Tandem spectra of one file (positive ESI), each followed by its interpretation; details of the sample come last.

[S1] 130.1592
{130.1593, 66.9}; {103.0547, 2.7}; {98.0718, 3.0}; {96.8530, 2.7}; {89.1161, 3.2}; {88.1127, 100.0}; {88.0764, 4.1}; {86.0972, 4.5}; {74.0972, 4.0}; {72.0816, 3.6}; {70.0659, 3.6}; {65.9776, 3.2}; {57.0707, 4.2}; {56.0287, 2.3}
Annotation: Composition C8H20N+; not identified further. It comes off at 14.1 min. Energy setting: 55.
Peaks:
57.0707 C4H9+ (C4H11N lost)
86.0972 C5H12N+ (C3H8 lost)
88.1127 C5H14N+ (C3H6 lost)
130.1593 C8H20N+ (precursor)

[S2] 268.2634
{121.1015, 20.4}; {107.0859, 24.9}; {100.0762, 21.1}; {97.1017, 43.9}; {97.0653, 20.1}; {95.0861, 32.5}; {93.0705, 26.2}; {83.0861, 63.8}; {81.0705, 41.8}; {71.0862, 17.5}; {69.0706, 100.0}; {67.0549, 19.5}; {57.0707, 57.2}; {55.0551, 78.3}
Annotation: Composition C17H34NO+; not identified further. It comes off at 14.4 min. Energy setting: 55.
Peaks:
55.0551 C4H7+
57.0707 C4H9+
67.0549 C5H7+
69.0706 C5H9+
71.0862 C5H11+
81.0705 C6H9+
83.0861 C6H11+
93.0705 C7H9+
95.0861 C7H11+
97.0653 C6H9O+
97.1017 C7H13+
100.0762 C5H10NO+
107.0859 C8H11+
121.1015 C9H13+

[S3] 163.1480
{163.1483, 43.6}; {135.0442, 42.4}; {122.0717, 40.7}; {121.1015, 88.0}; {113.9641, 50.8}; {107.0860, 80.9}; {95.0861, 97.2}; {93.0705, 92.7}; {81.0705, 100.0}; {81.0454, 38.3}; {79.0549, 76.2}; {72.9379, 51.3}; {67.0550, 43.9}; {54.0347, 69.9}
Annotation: Composition C12H19+; not identified further. It comes off at 14.3 min. Energy setting: 55.
Peaks:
67.0550 C5H7+ (C7H12 lost)
79.0549 C6H7+ (C6H12 lost)
81.0705 C6H9+ (C6H10 lost)
93.0705 C7H9+ (C5H10 lost)
95.0861 C7H11+ (C5H8 lost)
107.0860 C8H11+ (C4H8 lost)
121.1015 C9H13+ (C3H6 lost)
163.1483 C12H19+ (precursor)

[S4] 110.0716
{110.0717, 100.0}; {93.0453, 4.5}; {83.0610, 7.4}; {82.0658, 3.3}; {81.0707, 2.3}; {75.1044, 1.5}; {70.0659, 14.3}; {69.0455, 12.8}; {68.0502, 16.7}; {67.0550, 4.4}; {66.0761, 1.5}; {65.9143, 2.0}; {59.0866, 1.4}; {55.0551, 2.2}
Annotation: Composition C5H8N3+; not identified further. It comes off at 14.3 min. Energy setting: 55.
Peaks:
55.0551 C4H7+ (CHN3 lost)
68.0502 C4H6N+ (CH2N2 lost)
69.0455 C3H5N2+ (C2H3N lost)
70.0659 C4H8N+ (CN2 lost)
83.0610 C4H7N2+ (HCN lost)
93.0453 C5H5N2+ (NH3 lost)
110.0717 C5H8N3+ (precursor)

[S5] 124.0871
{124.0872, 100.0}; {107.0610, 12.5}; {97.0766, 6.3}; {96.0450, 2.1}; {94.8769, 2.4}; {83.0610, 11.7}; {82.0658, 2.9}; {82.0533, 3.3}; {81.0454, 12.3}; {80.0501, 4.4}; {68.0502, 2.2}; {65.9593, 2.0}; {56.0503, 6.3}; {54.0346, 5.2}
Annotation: Composition C6H10N3+; not identified further. It comes off at 14.0 min. Energy setting: 55.
Peaks:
54.0346 C3H4N+ (C3H6N2 lost)
56.0503 C3H6N+ (C3H4N2 lost)
68.0502 C4H6N+ (C2H4N2 lost)
80.0501 C5H6N+ (CH4N2 lost)
81.0454 C4H5N2+ (C2H5N lost)
82.0658 C5H8N+ (CH2N2 lost)
83.0610 C4H7N2+ (C2H3N lost)
97.0766 C5H9N2+ (HCN lost)
107.0610 C6H7N2+ (NH3 lost)
124.0872 C6H10N3+ (precursor)

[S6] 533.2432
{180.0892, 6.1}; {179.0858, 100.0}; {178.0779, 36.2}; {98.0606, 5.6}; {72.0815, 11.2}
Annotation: Composition C34H33N2O4+; not identified further. It comes off at 14.1 min. Energy setting: 55.
Peaks:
72.0815 C4H10N+
98.0606 C5H8NO+
178.0779 C14H10+•
179.0858 C14H11+

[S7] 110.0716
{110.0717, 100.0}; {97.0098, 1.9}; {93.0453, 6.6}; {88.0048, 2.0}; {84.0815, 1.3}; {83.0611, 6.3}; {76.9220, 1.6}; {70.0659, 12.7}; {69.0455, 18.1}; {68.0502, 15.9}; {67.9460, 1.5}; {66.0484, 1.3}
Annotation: Composition C5H8N3+; not identified further. It comes off at 14.1 min. Energy setting: 55.
Peaks:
68.0502 C4H6N+ (CH2N2 lost)
69.0455 C3H5N2+ (C2H3N lost)
70.0659 C4H8N+ (CN2 lost)
83.0611 C4H7N2+ (HCN lost)
93.0453 C5H5N2+ (NH3 lost)
110.0717 C5H8N3+ (precursor)

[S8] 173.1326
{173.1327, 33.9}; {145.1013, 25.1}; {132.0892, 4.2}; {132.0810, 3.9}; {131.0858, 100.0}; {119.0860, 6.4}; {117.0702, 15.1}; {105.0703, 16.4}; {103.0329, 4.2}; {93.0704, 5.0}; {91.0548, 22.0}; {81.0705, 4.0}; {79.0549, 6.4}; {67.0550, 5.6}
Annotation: Composition C13H17+; not identified further. It comes off at 14.2 min. Energy setting: 55.
Peaks:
67.0550 C5H7+
79.0549 C6H7+ (C7H10 lost)
91.0548 C7H7+ (C6H10 lost)
93.0704 C7H9+ (C6H8 lost)
105.0703 C8H9+ (C5H8 lost)
117.0702 C9H9+ (C4H8 lost)
119.0860 C9H11+ (C4H6 lost)
131.0858 C10H11+ (C3H6 lost)
145.1013 C11H13+ (C2H4 lost)
173.1327 C13H17+ (precursor)

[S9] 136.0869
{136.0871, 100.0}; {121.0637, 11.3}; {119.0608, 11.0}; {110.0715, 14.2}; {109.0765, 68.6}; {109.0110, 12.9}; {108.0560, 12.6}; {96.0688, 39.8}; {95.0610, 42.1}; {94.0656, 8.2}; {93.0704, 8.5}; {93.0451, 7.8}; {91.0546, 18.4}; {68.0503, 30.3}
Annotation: Composition C7H10N3+; not identified further. It comes off at 14.2 min. Energy setting: 55.
Peaks:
68.0503 C4H6N+ (C3H4N2 lost)
93.0451 C5H5N2+ (C2H5N lost)
94.0656 C6H8N+ (CH2N2 lost)
95.0610 C5H7N2+ (C2H3N lost)
108.0560 C5H6N3+ (C2H4 lost)
109.0765 C6H9N2+ (HCN lost)
110.0715 C5H8N3+ (C2H2 lost)
119.0608 C7H7N2+ (NH3 lost)
121.0637 C6H7N3+•
136.0871 C7H10N3+ (precursor)

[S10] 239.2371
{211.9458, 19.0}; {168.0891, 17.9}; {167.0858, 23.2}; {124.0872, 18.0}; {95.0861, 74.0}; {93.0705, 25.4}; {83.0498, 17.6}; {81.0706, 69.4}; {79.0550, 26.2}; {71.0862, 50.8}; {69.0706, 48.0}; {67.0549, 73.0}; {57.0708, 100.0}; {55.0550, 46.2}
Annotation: Composition C16H31O+; not identified further. It comes off at 14.0 min. Energy setting: 55.
Peaks:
55.0550 C4H7+
57.0708 C4H9+
67.0549 C5H7+
69.0706 C5H9+
71.0862 C5H11+
79.0550 C6H7+
81.0706 C6H9+
83.0498 C5H7O+
93.0705 C7H9+
95.0861 C7H11+

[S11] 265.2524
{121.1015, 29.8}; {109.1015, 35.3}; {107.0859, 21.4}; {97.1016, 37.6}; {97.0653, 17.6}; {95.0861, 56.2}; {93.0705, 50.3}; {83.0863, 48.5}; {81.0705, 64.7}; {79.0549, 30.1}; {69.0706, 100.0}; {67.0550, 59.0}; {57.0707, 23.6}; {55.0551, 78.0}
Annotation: Composition C18H33O+; not identified further. It comes off at 14.0 min. Energy setting: 55.
Peaks:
55.0551 C4H7+
57.0707 C4H9+
67.0550 C5H7+
69.0706 C5H9+
79.0549 C6H7+
81.0705 C6H9+
83.0863 C6H11+
93.0705 C7H9+
95.0861 C7H11+
97.0653 C6H9O+
97.1016 C7H13+
107.0859 C8H11+
109.1015 C8H13+
121.1015 C9H13+

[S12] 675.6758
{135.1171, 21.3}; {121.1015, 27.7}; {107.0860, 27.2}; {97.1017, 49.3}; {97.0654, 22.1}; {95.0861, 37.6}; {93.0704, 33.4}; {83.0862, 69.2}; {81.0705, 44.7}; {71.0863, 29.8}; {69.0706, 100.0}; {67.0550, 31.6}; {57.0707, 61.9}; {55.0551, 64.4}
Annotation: Composition C44H87N2O2+; not identified further. It comes off at 14.2 min. Energy setting: 55.
Peaks:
55.0551 C4H7+
57.0707 C4H9+
67.0550 C5H7+
69.0706 C5H9+
71.0863 C5H11+
81.0705 C6H9+
83.0862 C6H11+
93.0704 C7H9+
95.0861 C7H11+
97.0654 C6H9O+
97.1017 C7H13+
107.0860 C8H11+
121.1015 C9H13+
135.1171 C10H15+

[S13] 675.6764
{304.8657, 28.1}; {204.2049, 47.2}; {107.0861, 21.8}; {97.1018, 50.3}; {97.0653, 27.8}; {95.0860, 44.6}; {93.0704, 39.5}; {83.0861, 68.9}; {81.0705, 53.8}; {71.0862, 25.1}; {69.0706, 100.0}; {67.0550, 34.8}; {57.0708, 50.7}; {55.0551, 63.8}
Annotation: Composition C44H87N2O2+; not identified further. It comes off at 14.0 min. Energy setting: 55.
Peaks:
55.0551 C4H7+
57.0708 C4H9+
67.0550 C5H7+
69.0706 C5H9+
71.0862 C5H11+
81.0705 C6H9+
83.0861 C6H11+
93.0704 C7H9+
95.0860 C7H11+
97.0653 C6H9O+
97.1018 C7H13+
107.0861 C8H11+

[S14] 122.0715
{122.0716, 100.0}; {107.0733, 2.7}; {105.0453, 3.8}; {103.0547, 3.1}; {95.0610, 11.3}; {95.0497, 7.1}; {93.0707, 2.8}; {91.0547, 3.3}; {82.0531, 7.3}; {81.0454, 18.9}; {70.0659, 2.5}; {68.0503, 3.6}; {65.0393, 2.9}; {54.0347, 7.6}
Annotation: Composition C6H8N3+; not identified further. It comes off at 14.2 min. Energy setting: 55.
Peaks:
54.0347 C3H4N+ (C3H4N2 lost)
65.0393 C5H5+ (CH3N3 lost)
68.0503 C4H6N+ (C2H2N2 lost)
81.0454 C4H5N2+ (C2H3N lost)
95.0610 C5H7N2+ (HCN lost)
105.0453 C6H5N2+ (NH3 lost)
122.0716 C6H8N3+ (precursor)

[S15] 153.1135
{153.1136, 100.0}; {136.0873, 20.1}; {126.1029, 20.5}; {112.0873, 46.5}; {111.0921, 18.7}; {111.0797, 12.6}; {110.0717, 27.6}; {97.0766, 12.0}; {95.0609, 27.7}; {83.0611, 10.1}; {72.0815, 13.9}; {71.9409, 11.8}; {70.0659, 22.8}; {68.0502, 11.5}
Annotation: Composition C7H13N4+; not identified further. It comes off at 14.2 min. Energy setting: 55.
Peaks:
68.0502 C4H6N+ (C3H7N3 lost)
70.0659 C4H8N+ (C3H5N3 lost)
72.0815 C4H10N+ (C3H3N3 lost)
83.0611 C4H7N2+ (C3H6N2 lost)
95.0609 C5H7N2+ (C2H6N2 lost)
97.0766 C5H9N2+ (C2H4N2 lost)
110.0717 C5H8N3+ (C2H5N lost)
111.0921 C6H11N2+ (CH2N2 lost)
112.0873 C5H10N3+ (C2H3N lost)
126.1029 C6H12N3+ (HCN lost)
136.0873 C7H10N3+ (NH3 lost)
153.1136 C7H13N4+ (precursor)

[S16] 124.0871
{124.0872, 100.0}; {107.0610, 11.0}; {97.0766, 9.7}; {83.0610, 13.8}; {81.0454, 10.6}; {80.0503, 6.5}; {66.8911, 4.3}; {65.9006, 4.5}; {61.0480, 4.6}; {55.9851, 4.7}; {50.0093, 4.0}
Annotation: Composition C6H10N3+; not identified further. It comes off at 14.4 min. Energy setting: 55.
Peaks:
80.0503 C5H6N+ (CH4N2 lost)
81.0454 C4H5N2+ (C2H5N lost)
83.0610 C4H7N2+ (C2H3N lost)
97.0766 C5H9N2+ (HCN lost)
107.0610 C6H7N2+ (NH3 lost)
124.0872 C6H10N3+ (precursor)

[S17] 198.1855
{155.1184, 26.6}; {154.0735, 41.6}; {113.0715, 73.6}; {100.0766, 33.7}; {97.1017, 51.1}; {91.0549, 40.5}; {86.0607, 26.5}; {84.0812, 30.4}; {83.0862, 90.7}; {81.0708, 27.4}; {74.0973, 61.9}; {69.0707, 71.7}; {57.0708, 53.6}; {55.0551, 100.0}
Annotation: Likely formula C12H23NO ([M+H]+, ion C12H24NO+). It comes off at 14.2 min. Energy setting: 55.
Peaks:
55.0551 C4H7+
57.0708 C4H9+
69.0707 C5H9+
74.0973 C4H12N+
81.0708 C6H9+
83.0862 C6H11+
84.0812 C5H10N+
86.0607 C4H8NO+
91.0549 C7H7+
97.1017 C7H13+
100.0766 C5H10NO+ (C7H14 lost)
Candidates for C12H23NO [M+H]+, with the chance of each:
Azacyclotridecan-2-one, O=C1CCCCCCCCCCCN1: 41%
3-decylaziridin-2-one, CCCCCCCCCCC1NC1=O: 6%
other: 53%

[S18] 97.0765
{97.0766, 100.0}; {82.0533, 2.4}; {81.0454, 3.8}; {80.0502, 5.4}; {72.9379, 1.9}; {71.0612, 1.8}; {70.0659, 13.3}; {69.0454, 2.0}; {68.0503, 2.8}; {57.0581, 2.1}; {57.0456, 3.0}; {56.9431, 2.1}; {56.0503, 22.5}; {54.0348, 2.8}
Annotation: Composition C5H9N2+; not identified further. It comes off at 14.2 min. Energy setting: 55.
Peaks:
54.0348 C3H4N+ (C2H5N lost)
56.0503 C3H6N+ (C2H3N lost)
57.0456 C2H5N2+ (C3H4 lost)
68.0503 C4H6N+ (CH3N lost)
69.0454 C3H5N2+ (C2H4 lost)
70.0659 C4H8N+ (HCN lost)
71.0612 C3H7N2+ (C2H2 lost)
80.0502 C5H6N+ (NH3 lost)
81.0454 C4H5N2+ (CH4 lost)
97.0766 C5H9N2+ (precursor)

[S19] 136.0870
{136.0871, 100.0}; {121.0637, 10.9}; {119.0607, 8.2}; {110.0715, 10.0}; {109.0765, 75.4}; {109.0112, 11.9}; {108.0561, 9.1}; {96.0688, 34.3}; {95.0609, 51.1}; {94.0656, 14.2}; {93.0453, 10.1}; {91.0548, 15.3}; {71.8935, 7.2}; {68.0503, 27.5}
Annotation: Composition C7H10N3+; not identified further. It comes off at 14.0 min. Energy setting: 55.
Peaks:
68.0503 C4H6N+ (C3H4N2 lost)
93.0453 C5H5N2+ (C2H5N lost)
94.0656 C6H8N+ (CH2N2 lost)
95.0609 C5H7N2+ (C2H3N lost)
108.0561 C5H6N3+ (C2H4 lost)
109.0765 C6H9N2+ (HCN lost)
110.0715 C5H8N3+ (C2H2 lost)
119.0607 C7H7N2+ (NH3 lost)
121.0637 C6H7N3+•
136.0871 C7H10N3+ (precursor)

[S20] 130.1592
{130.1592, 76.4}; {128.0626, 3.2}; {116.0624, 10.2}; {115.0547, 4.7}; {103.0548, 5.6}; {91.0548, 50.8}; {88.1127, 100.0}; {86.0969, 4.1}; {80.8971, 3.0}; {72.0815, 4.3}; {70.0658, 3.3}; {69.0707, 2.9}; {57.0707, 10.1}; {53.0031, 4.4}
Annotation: Composition C8H20N+; not identified further. It comes off at 14.3 min. Energy setting: 55.
Peaks:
57.0707 C4H9+ (C4H11N lost)
72.0815 C4H10N+ (C4H10 lost)
86.0969 C5H12N+ (C3H8 lost)
88.1127 C5H14N+ (C3H6 lost)
130.1592 C8H20N+ (precursor)

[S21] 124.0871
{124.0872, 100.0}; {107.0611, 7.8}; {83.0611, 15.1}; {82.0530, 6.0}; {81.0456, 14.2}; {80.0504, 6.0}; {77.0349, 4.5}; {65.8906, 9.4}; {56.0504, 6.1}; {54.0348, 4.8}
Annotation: Composition C6H10N3+; not identified further. It comes off at 14.2 min. Energy setting: 55.
Peaks:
54.0348 C3H4N+ (C3H6N2 lost)
56.0504 C3H6N+ (C3H4N2 lost)
80.0504 C5H6N+ (CH4N2 lost)
81.0456 C4H5N2+ (C2H5N lost)
83.0611 C4H7N2+ (C2H3N lost)
107.0611 C6H7N2+ (NH3 lost)
124.0872 C6H10N3+ (precursor)

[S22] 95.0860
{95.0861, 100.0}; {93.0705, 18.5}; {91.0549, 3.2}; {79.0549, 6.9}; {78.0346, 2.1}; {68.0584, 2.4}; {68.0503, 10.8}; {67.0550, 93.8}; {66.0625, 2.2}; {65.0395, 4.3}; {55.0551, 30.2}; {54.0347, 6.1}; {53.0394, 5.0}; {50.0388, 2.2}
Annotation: Composition C7H11+; not identified further. It comes off at 14.3 min. Energy setting: 55.
Peaks:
53.0394 C4H5+ (C3H6 lost)
55.0551 C4H7+ (C3H4 lost)
65.0395 C5H5+ (C2H6 lost)
67.0550 C5H7+ (C2H4 lost)
79.0549 C6H7+ (CH4 lost)
95.0861 C7H11+ (precursor)

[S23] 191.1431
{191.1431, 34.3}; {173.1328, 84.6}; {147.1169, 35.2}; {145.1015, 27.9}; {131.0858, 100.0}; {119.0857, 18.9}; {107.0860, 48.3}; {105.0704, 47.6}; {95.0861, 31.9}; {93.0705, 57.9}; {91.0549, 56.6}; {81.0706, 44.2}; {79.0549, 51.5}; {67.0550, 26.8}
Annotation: Composition C13H19O+; not identified further. It comes off at 14.2 min. Energy setting: 55.
Peaks:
67.0550 C5H7+
79.0549 C6H7+
81.0706 C6H9+
91.0549 C7H7+
93.0705 C7H9+ (C6H10O lost)
95.0861 C7H11+ (C6H8O lost)
105.0704 C8H9+ (C5H10O lost)
107.0860 C8H11+ (C5H8O lost)
119.0857 C9H11+ (C4H8O lost)
131.0858 C10H11+ (C3H8O lost)
145.1015 C11H13+ (C2H6O lost)
147.1169 C11H15+ (C2H4O lost)
173.1328 C13H17+ (H2O lost)
191.1431 C13H19O+ (precursor)

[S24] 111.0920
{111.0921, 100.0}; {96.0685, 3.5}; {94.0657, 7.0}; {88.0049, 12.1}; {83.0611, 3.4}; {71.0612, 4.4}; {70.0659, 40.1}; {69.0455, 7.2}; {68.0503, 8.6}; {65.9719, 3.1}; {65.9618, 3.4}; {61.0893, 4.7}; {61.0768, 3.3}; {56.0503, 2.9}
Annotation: Composition C6H11N2+; not identified further. It comes off at 14.2 min. Energy setting: 55.
Peaks:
56.0503 C3H6N+ (C3H5N lost)
61.0768 C2H9N2+ (C4H2 lost)
68.0503 C4H6N+ (C2H5N lost)
69.0455 C3H5N2+ (C3H6 lost)
70.0659 C4H8N+ (C2H3N lost)
71.0612 C3H7N2+ (C3H4 lost)
83.0611 C4H7N2+ (C2H4 lost)
94.0657 C6H8N+ (NH3 lost)
111.0921 C6H11N2+ (precursor)

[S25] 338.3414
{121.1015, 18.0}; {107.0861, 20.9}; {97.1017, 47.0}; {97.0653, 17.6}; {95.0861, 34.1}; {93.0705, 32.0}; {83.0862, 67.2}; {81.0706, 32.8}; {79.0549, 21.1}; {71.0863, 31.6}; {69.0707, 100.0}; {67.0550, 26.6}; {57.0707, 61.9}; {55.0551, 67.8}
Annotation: Likely formula C22H43NO ([M+H]+, ion C22H44NO+). It comes off at 14.2 min. Energy setting: 55.
Peaks:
55.0551 C4H7+
57.0707 C4H9+
67.0550 C5H7+
69.0707 C5H9+
71.0863 C5H11+
79.0549 C6H7+
81.0706 C6H9+
83.0862 C6H11+
93.0705 C7H9+
95.0861 C7H11+
97.0653 C6H9O+
97.1017 C7H13+
107.0861 C8H11+
121.1015 C9H13+

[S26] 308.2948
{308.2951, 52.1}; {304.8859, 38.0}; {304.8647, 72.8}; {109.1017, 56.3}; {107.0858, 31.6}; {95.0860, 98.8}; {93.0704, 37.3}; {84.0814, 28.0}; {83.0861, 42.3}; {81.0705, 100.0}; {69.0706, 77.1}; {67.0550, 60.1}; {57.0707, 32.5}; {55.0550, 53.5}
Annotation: Composition C20H38NO+; not identified further. It comes off at 14.3 min. Energy setting: 55.
Peaks:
55.0550 C4H7+
57.0707 C4H9+
67.0550 C5H7+
69.0706 C5H9+
81.0705 C6H9+
83.0861 C6H11+
84.0814 C5H10N+
93.0704 C7H9+
95.0860 C7H11+
107.0858 C8H11+
109.1017 C8H13+
308.2951 C20H38NO+ (precursor)

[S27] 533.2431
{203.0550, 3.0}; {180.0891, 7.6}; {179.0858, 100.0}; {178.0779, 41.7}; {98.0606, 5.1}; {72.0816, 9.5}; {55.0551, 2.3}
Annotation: Composition C34H33N2O4+; not identified further. It comes off at 14.3 min. Energy setting: 55.
Peaks:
72.0816 C4H10N+
98.0606 C5H8NO+
178.0779 C14H10+•
179.0858 C14H11+

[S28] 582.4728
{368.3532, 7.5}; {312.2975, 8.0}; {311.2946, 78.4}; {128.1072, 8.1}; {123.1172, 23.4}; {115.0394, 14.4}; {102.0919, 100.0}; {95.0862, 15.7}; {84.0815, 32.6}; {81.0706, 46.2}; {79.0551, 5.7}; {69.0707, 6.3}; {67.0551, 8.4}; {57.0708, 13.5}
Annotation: Tentative composition C34H64NO6+. It comes off at 14.1 min. Energy setting: 55.
Peaks:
57.0708 C4H9+
67.0551 C5H7+
69.0707 C5H9+
79.0551 C6H7+
81.0706 C6H9+
84.0815 C5H10N+
95.0862 C7H11+
102.0919 C5H12NO+
115.0394 C5H7O3+
123.1172 C9H15+
128.1072 C7H14NO+
311.2946 C20H39O2+
368.3532 C23H46NO2+

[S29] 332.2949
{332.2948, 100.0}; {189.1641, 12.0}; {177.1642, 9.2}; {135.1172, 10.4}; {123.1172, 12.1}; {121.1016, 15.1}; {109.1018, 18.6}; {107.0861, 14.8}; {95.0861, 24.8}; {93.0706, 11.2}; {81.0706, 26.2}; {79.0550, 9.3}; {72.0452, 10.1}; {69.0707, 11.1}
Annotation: Composition C22H38NO+; not identified further. It comes off at 14.3 min. Energy setting: 55.
Peaks:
69.0707 C5H9+
72.0452 C3H6NO+
79.0550 C6H7+
81.0706 C6H9+
93.0706 C7H9+
95.0861 C7H11+
107.0861 C8H11+
109.1018 C8H13+
121.1016 C9H13+
123.1172 C9H15+
135.1172 C10H15+
177.1642 C13H21+
189.1641 C14H21+
332.2948 C22H38NO+ (precursor)

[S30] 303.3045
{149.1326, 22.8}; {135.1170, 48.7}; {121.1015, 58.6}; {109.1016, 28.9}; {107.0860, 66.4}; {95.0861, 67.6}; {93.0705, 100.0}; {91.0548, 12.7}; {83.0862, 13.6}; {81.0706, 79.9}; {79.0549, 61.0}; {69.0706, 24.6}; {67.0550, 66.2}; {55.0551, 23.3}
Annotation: Composition C22H39+; not identified further. It comes off at 14.4 min. Energy setting: 55.
Peaks:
55.0551 C4H7+
67.0550 C5H7+
69.0706 C5H9+
79.0549 C6H7+
81.0706 C6H9+
83.0862 C6H11+
91.0548 C7H7+
93.0705 C7H9+
95.0861 C7H11+
107.0860 C8H11+
109.1016 C8H13+
121.1015 C9H13+
135.1170 C10H15+
149.1326 C11H17+
Candidates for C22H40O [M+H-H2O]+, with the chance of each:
2-ethyl-3-[(2Z,5Z)-octadeca-2,5-dienyl]oxirane, CCCCCCCCCCCCC=CCC=CCC1OC1CC: 5%
CCC=CCC=CCC=CC(O)CCCCCCCCCCC (in silico): 3%
2-dodecyl-3-[(2Z,5Z)-octa-2,5-dienyl]oxirane, CCC=CCC=CCC1OC1CCCCCCCCCCCC: 3%
other: 89%

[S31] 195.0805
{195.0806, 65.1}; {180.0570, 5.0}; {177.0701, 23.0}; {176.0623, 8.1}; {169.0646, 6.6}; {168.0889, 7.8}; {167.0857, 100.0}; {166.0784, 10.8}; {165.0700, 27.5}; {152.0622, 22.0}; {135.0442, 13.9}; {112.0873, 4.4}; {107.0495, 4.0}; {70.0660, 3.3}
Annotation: Composition C14H11O+; not identified further. It comes off at 14.0 min. Energy setting: 55.
Peaks:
107.0495 C7H7O+ (C7H4 lost)
152.0622 C12H8+•
165.0700 C13H9+ (CH2O lost)
166.0784 C13H10+•
167.0857 C13H11+ (CO lost)
169.0646 C12H9O+ (C2H2 lost)
177.0701 C14H9+ (H2O lost)
195.0806 C14H11O+ (precursor)

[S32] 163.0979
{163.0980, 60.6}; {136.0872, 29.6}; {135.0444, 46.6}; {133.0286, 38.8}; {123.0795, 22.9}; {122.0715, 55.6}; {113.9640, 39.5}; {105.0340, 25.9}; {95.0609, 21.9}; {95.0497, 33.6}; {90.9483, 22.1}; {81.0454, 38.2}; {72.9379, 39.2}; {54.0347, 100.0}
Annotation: Composition C8H11N4+; not identified further. It comes off at 14.1 min. Energy setting: 55.
Peaks:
54.0347 C3H4N+
81.0454 C4H5N2+ (C4H6N2 lost)
95.0609 C5H7N2+ (C3H4N2 lost)
122.0715 C6H8N3+ (C2H3N lost)
123.0795 C6H9N3+•
136.0872 C7H10N3+ (HCN lost)
163.0980 C8H11N4+ (precursor)

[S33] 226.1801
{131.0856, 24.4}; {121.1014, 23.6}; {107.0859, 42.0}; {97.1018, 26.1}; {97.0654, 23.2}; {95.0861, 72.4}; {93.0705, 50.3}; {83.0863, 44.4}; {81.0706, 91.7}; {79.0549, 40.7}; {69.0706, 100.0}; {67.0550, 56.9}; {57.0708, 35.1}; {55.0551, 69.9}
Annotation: Composition C13H24NO2+; not identified further. It comes off at 14.2 min. Energy setting: 55.
Peaks:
55.0551 C4H7+
57.0708 C4H9+
67.0550 C5H7+
69.0706 C5H9+
79.0549 C6H7+
81.0706 C6H9+
83.0863 C6H11+
93.0705 C7H9+
95.0861 C7H11+
97.0654 C6H9O+
97.1018 C7H13+
107.0859 C8H11+
121.1014 C9H13+
131.0856 C10H11+ (C3H13NO2 lost)

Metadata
Source: Bacteroides thetaiotaomicron
Instrument: Thermo Q-Exactive HF
Study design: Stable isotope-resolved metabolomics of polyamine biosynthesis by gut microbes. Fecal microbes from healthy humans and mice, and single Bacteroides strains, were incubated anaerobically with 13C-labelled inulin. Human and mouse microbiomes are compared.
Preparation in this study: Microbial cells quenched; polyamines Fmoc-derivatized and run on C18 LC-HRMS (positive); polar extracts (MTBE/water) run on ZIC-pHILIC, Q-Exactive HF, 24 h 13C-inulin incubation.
Method: Fmoc-derivatization-LC-HRMS
Material: microbial cells
Treatment: 13C-labelled inulin tracer
Time: 24 h
Strain: ATCC 29148
Study: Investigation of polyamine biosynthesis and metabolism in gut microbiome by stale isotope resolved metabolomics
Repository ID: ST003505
